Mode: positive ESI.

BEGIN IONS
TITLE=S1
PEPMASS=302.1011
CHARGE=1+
157.033 9
187.061 11
226.048 8
229.037 23
230.084 12
230.934 11
240.068 18
244.060 63 C13H10NO4+ (loss of C3H6O)
245.069 9
245.114 12
257.067 26
258.073 28 C14H12NO4+ (loss of C2H4O)
259.084 19
269.067 63
269.921 13
270.073 14
272.012 10
272.053 89 C14H10NO5+ (loss of C2H6)
273.061 21
286.071 44 C15H12NO5+ (loss of CH4)
287.077 420
288.081 37
302.101 999 C16H16NO5+ (precursor)
END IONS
Ion C16H16NO5+, likely [M+H]+ of C16H15NO5; structure open. Confidence 0.97. Retention time: 4.9 min.
Candidates for C16H15NO5 [M+H]+, with the chance of each: Citpressine I, COc1cc(O)c2c(=O)c3ccc(O)c(OC)c3n(C)c2c1: 32%; grandisine I, COc1cc(O)c2c(=O)c3ccc(OC)c(O)c3n(C)c2c1: 9%; not listed: 59%

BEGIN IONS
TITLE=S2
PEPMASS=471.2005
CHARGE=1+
95.011 63 C5H3O2+
133.062 32
145.064 29 C10H9O+
161.059 290 C10H9O2+
162.065 29
175.110 21
177.055 23
187.075 39 C12H11O2+
187.110 33
189.055 27
197.095 50 C14H13O+
199.072 20
205.049 30 C11H9O4+
207.117 22
211.076 22
213.088 45 C14H13O2+
259.172 21
265.120 21
299.121 34
309.146 20
337.179 28 C22H25O3+
339.193 45 C22H27O3+
347.167 20
367.191 55
383.184 31 C23H27O5+ (loss of C3H4O3)
391.191 25 C25H27O4+ (loss of CH4O4)
407.181 30 C25H27O5+ (loss of CH2O2 + H2O)
409.201 77 C25H29O5+ (loss of CH2O3)
411.179 36 C24H27O6+ (loss of C2H4O2)
425.196 332 C25H29O6+ (loss of CH2O2)
426.198 134
427.210 109 C25H31O6+ (loss of CO2)
428.211 25
435.182 39
453.193 34
471.200 999 C26H31O8+ (precursor)
END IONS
Formula C26H30O8, ion [M+H]+. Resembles Limonin (CC1(C)OC2CC(=O)OCC23C1CC(=O)C1(C)C3CCC2(C)C(c3ccoc3)OC(=O)C3OC321) but not peak for peak; possibly an isomer. Compound class: Prenol lipids. Retention time: 4.8 min.

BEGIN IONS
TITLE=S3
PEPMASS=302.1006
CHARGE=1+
119.075 10
167.038 9
170.057 17
177.054 8 C10H9O3+
186.981 8
198.054 36 C12H8NO2+
199.085 10
201.093 9
201.162 14
212.108 9
219.173 11
226.048 14 C13H8NO3+ (loss of C3H8O2)
228.060 11
230.076 9
237.184 10
239.057 10
241.073 144
242.119 9
243.905 9
244.023 8
244.060 27 C13H10NO4+ (loss of C3H6O)
253.091 15
259.088 17
268.008 9
269.008 9
269.039 10
269.069 120
270.072 19
272.059 24
273.045 10
280.110 9
284.161 15
287.001 8
287.077 205
288.080 43
302.101 999 C16H16NO5+ (precursor)
END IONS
Ion C16H16NO5+, likely [M+H]+ of C16H15NO5; structure open. Likely class: Quinolines and derivatives. Confidence 0.95. Retention time: 4.3 min.
Candidates for C16H15NO5 [M+H]+, with the chance of each: Citpressine I, COc1cc(O)c2c(=O)c3ccc(O)c(OC)c3n(C)c2c1: 15%; grandisine I, COc1cc(O)c2c(=O)c3ccc(OC)c(O)c3n(C)c2c1: 5%; not listed: 80%

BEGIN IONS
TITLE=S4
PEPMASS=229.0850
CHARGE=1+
109.061 11
114.973 10
115.053 21 C9H7+
131.042 10
132.044 15
141.068 11 C11H9+ (loss of C3H4O3)
142.077 10
145.097 26
149.131 21
153.068 11 C12H9+ (loss of C2H4O3)
155.057 17
157.040 24
159.042 21 C10H7O2+ (loss of C4H6O)
161.061 10
162.927 9
163.938 9
165.131 13
169.040 12
172.051 16
175.039 102 C10H7O3+ (loss of C4H6)
176.034 12
177.102 10
183.148 16
185.042 17
187.038 67 C11H7O3+ (loss of C3H6)
195.128 16
195.141 16
196.139 10
199.042 22
201.091 24 C13H13O2+ (loss of CO)
206.943 14
213.054 12 C13H9O3+ (loss of CH4)
213.147 24
214.061 43
215.066 12
229.084 999 C14H13O3+ (precursor)
END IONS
The ion is C14H13O3+. Likely class: Coumarins and derivatives. Confidence 0.92. Retention time: 3.5 min.

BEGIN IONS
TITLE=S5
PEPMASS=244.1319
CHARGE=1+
106.065 21
134.059 119 C8H8NO+
135.065 22
160.076 77 C10H10NO+ (loss of C5H8O)
188.069 999 C11H10NO2+ (loss of C4H8)
189.073 109
244.131 626 C15H18NO2+ (precursor)
END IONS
Ion C15H18NO2+, likely [M+H]+ of C15H17NO2; structure open. Likely class: Quinolines and derivatives. Confidence 0.98. Retention time: 4.8 min.
Candidates for C15H17NO2 [M+H]+, with the chance of each: Cn1c(=O)c2c(c3ccccc31)OC(C)(C)CC2: 20%; not listed: 80%

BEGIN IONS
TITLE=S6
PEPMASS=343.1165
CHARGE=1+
133.061 12
149.013 5
178.995 7
211.076 8
239.074 6
253.087 6 C16H13O3+ (loss of C3H6O3)
257.076 5
267.061 10
268.073 5
269.080 6 C16H13O4+ (loss of C3H6O2)
281.081 24 C17H13O4+ (loss of C2H6O2)
282.085 85
283.091 8
284.065 8
285.073 44 C16H13O5+ (loss of C3H6O)
286.080 7
297.069 12
298.074 8
299.091 60 C17H15O5+ (loss of C2H4O)
300.090 14
300.677 5
309.072 23 C18H13O5+ (loss of CH6O)
310.017 5
310.079 33
311.055 15
311.089 25 C18H15O5+ (loss of CH4O)
313.069 131 C17H13O6+ (loss of C2H6)
313.113 6
314.043 6
314.073 25
315.073 6
327.088 13
328.092 51
329.094 14
343.116 999 C19H19O6+ (precursor)
END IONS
[M+H]+ of C19H18O6. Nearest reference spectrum Scutellarein tetramethyl ether, COc1ccc(-c2cc(=O)c3c(OC)c(OC)c(OC)cc3o2)cc1; the fit is partial, so an isomer is as likely. Class: Phenylpropanoids and polyketides / Flavonoids. Retention time: 5.3 min.

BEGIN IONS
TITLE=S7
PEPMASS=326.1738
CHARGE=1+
77.039 47 C6H5+
78.045 53
105.033 999 C7H5O+
106.034 117
121.064 103 C8H9O+
129.010 35
131.042 40
161.094 64 C11H13O+
172.090 75
174.081 44
178.905 49
185.062 43
187.110 480 C13H15O+
197.092 37
205.121 204 C13H17O2+
206.126 35
227.061 37
242.114 50 C15H16NO2+ (loss of C5H8O)
244.990 64
245.108 37
249.277 61
254.016 38
266.116 74 C17H16NO2+ (loss of C3H8O)
268.135 69
272.103 40
280.148 41
281.932 50
291.146 83
297.105 35
305.921 44
308.066 46
308.163 762 C20H22NO2+ (loss of H2O)
309.166 192
312.920 46
324.093 62
326.176 387 C20H24NO3+ (precursor)
END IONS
Ion C20H24NO3+, likely [M+H]+ of C20H23NO3; structure open. Confidence 0.90. Retention time: 5.3 min.

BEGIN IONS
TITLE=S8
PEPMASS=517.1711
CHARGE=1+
137.058 488 C8H9O2+
146.033 108
149.095 106 C10H13O+
161.057 134 C10H9O2+
167.071 174 C9H11O3+
179.067 106 C10H11O3+
201.054 282 C12H9O3+
231.063 117 C13H11O4+
233.121 131
234.064 121
235.072 151 C16H11O2+
245.059 189 C17H9O2+
249.091 180 C17H13O2+
262.064 248
265.086 127 C17H13O3+
277.085 178 C18H13O3+
278.091 180
279.064 117 C17H11O4+
290.055 301
293.074 112
305.080 397 C19H13O4+
306.093 138
307.101 127 C12H19O9+
319.093 131 C20H15O4+
325.105 439 C19H17O5+
337.104 999 C20H17O5+
338.109 339
355.119 931
356.120 140
357.127 197
377.176 102
441.071 110
487.157 155 C25H27O10+ (loss of CH2O)
500.189 100
515.228 295
517.164 541 C26H29O11+ (precursor)
END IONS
The ion is C26H29O11+. Likely class: 2-arylbenzofuran flavonoids. Confidence 0.99. Retention time: 3.5 min.

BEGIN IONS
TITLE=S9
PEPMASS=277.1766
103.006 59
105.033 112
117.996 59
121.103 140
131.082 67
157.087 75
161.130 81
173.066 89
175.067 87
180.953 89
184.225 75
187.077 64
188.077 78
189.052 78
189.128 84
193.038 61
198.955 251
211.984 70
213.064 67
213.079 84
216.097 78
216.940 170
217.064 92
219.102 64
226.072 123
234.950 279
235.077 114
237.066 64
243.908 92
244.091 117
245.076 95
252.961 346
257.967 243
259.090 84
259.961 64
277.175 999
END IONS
Unknown. Retention time: 3.8 min.

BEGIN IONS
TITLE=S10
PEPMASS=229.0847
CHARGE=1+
131.049 58 C9H7O+ (loss of C5H6O2)
132.049 11
144.051 10
145.064 17 C10H9O+ (loss of C4H4O2)
145.102 12
147.042 21 C9H7O2+ (loss of C5H6O)
153.066 12
155.057 16
155.087 12
157.064 10 C11H9O+ (loss of C3H4O2)
159.042 62 C10H7O2+ (loss of C4H6O)
165.064 13
168.056 15
169.063 14 C12H9O+ (loss of C2H4O2)
171.042 14 C11H7O2+ (loss of C3H6O)
173.056 29
173.095 12 C12H13O+ (loss of C2O2)
175.036 196 C10H7O3+ (loss of C4H6)
176.042 18
183.075 25
184.077 10
185.056 14
186.053 14
186.964 15
187.035 61
187.074 25 C12H11O2+ (loss of C2H2O)
189.051 13
197.054 25
200.946 11
201.054 38 C12H9O3+ (loss of C2H4)
205.062 11
208.062 17
208.199 13
213.056 29
214.063 31
229.085 999 C14H13O3+ (precursor)
END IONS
Ion C14H13O3+, likely [M+H]+ of C14H12O3; structure open. Confidence 0.93. Retention time: 4.7 min.
Candidates for C14H12O3 [M+H]+, with the chance of each: Seselin, CC1(C)C=Cc2c(ccc3ccc(=O)oc23)O1: 19%; Xanthyletin, CC1(C)C=Cc2cc3ccc(=O)oc3cc2O1: 11%; not listed: 70%

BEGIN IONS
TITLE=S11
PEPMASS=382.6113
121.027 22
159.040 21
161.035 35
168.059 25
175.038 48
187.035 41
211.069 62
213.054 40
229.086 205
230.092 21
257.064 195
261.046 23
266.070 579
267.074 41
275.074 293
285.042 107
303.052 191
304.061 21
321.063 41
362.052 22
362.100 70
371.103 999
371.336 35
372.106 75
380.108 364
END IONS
No confident match or formula. Retention time: 5.4 min.

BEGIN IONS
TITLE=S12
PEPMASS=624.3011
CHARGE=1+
165.091 133 C10H13O2+
293.193 135 C14H29O6+
337.171 243
353.207 133 C23H29O3+
355.186 372 C22H27O4+
377.209 146
381.202 220 C24H29O4+
399.210 142
405.200 173
423.215 536
427.207 146 C25H31O6+
433.202 281 C20H33O10+
441.224 304 C26H33O6+
442.238 179
443.245 131 C19H39O11+
445.223 146
451.216 431 C20H35O11+
469.222 642 C20H37O12+
470.223 275
475.230 125 C26H35O8+
483.244 220
487.232 999 C27H35O8+
488.204 137
488.233 241
488.260 148 C27H38NO7+
501.251 160
505.238 190 C27H37O9+
507.160 125
525.249 355 C30H37O8+ (loss of CH9NO4)
529.245 361
547.254 815 C29H39O10+ (loss of C2H7NO2)
548.264 194 C25H42NO12+ (loss of C6H4)
587.257 131
607.276 461 C31H43O12+ (loss of NH3)
608.237 315
622.026 226
END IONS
The ion is C31H46NO12+. Confidence 0.99. Retention time: 3.7 min.

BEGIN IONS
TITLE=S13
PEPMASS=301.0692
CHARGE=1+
97.062 34
104.013 53
128.073 61
140.142 36
142.085 146
148.924 65
163.041 32
175.026 48
177.053 48 C10H9O3+
186.197 36
186.237 46
188.096 65
192.059 36
194.901 57
195.907 63
201.055 40 C12H9O3+
211.038 48 C13H7O3+ (loss of C3H6O3)
229.044 84
229.082 61
232.068 48
244.076 65
248.939 61
249.116 29
257.042 32 C14H9O5+ (loss of C2H4O)
258.053 272
258.199 61
259.107 61
260.925 51
261.088 38
263.001 30
266.954 38
279.074 55
281.076 48
286.045 619
289.047 30
301.069 999 C16H13O6+ (precursor)
END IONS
The ion is C16H13O6+. Confidence 0.98. Retention time: 4.1 min.

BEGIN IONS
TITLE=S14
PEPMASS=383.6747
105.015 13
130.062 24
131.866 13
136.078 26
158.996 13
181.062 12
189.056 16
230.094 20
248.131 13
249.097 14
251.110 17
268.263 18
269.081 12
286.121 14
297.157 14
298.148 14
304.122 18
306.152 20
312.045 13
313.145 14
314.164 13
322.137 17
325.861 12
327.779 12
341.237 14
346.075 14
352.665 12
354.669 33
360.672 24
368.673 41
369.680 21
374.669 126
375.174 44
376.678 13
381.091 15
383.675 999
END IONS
Not annotated. Retention time: 3.9 min.

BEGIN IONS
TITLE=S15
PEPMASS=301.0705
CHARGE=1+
128.060 34
130.079 41
133.101 35
137.055 55
142.085 27
155.857 35
161.051 41
175.027 27
177.056 26
188.086 27
189.048 27
212.915 45
214.001 40
214.113 31
229.049 72 C13H9O4+ (loss of C3H4O2)
229.081 27
230.156 46
234.092 29
241.044 29
257.074 30
257.119 60
258.048 348
259.015 35
259.045 34
259.082 29
266.948 85
269.917 27
270.159 34
280.103 37
281.119 45
284.168 35
286.046 394
287.055 81 C15H11O6+ (loss of CH2)
287.113 26
294.084 29
301.069 999 C16H13O6+ (precursor)
END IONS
The ion is C16H13O6+. Confidence 1.00. Retention time: 4.1 min.

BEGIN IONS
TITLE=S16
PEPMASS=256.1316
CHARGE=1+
77.036 45
105.031 526 C7H5O+
105.069 97 C8H9+
106.037 66
120.055 88
133.103 33
135.052 59
135.079 999 C9H11O+
135.971 45
136.080 48
148.050 52
163.037 35
171.076 37
177.060 42
186.961 46
199.046 32
199.914 30
201.050 27
203.066 36
203.937 36
205.048 62
215.081 49
216.921 30
217.047 108
227.069 58
229.048 195
231.059 46
232.982 26
233.010 27
234.945 79
243.102 104
244.075 65
252.954 71
253.106 49
253.959 30
256.133 951 C16H18NO2+ (precursor)
END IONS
The ion is C16H18NO2+. Likely class: Benzene and substituted derivatives. Confidence 1.00. Retention time: 4.6 min.

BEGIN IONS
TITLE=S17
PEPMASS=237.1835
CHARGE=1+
84.051 59
85.063 448 C5H9O+
99.079 89 C6H11O+
105.038 73
105.067 155
113.060 75 C6H9O2+
119.085 187 C9H11+
121.104 105
127.110 107 C8H15O+
128.113 64
133.100 150 C10H13+
134.110 61
146.122 64
147.112 105
149.093 107
151.115 64
156.979 109
159.114 330
159.137 86 C9H19O2+ (loss of C6H6)
160.124 75
161.129 703
162.134 148
163.113 71
175.115 86
175.143 84
176.145 64
177.126 216 C12H17O+ (loss of C3H8O)
177.159 73
194.051 75
200.946 64
201.161 446 C15H21+ (loss of 2 H2O)
204.948 61
213.922 61
219.173 999 C15H23O+ (loss of H2O)
223.118 107
237.183 838 C15H25O2+ (precursor)
END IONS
The ion is C15H25O2+. Confidence 0.97. Retention time: 4.4 min.

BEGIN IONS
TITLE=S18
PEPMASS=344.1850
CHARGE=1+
80.946 38
131.047 31
162.055 36
173.982 32
188.070 63 C11H10NO2+
189.052 94 C11H9O3+
189.072 53
192.064 37
196.050 29
200.067 50 C12H10NO2+
201.082 55
203.033 30
208.003 33
210.927 29
214.084 27
215.076 37
224.115 38
225.093 35
227.096 73
241.089 38
242.116 999 C15H16NO2+
243.068 55
243.118 182
259.098 211
260.125 93 C15H18NO3+ (loss of C5H8O)
261.133 38
279.093 28
298.909 28
300.913 40
303.089 32
311.768 32
312.060 34
315.147 28
316.150 29
329.889 31
344.185 855 C20H26NO4+ (precursor)
END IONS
The ion is C20H26NO4+. Likely class: Quinolines and derivatives. Confidence 1.00. Retention time: 5.5 min.

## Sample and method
Organism: Citrus sinensis
Acquired on: maXis 4G
Preparation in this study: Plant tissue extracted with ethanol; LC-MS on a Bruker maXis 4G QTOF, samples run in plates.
Material: Roots
Hlb disease rating: 3.5
Strain: Temple
Genotype: rootstock: Cleopatra Mandarin
Title: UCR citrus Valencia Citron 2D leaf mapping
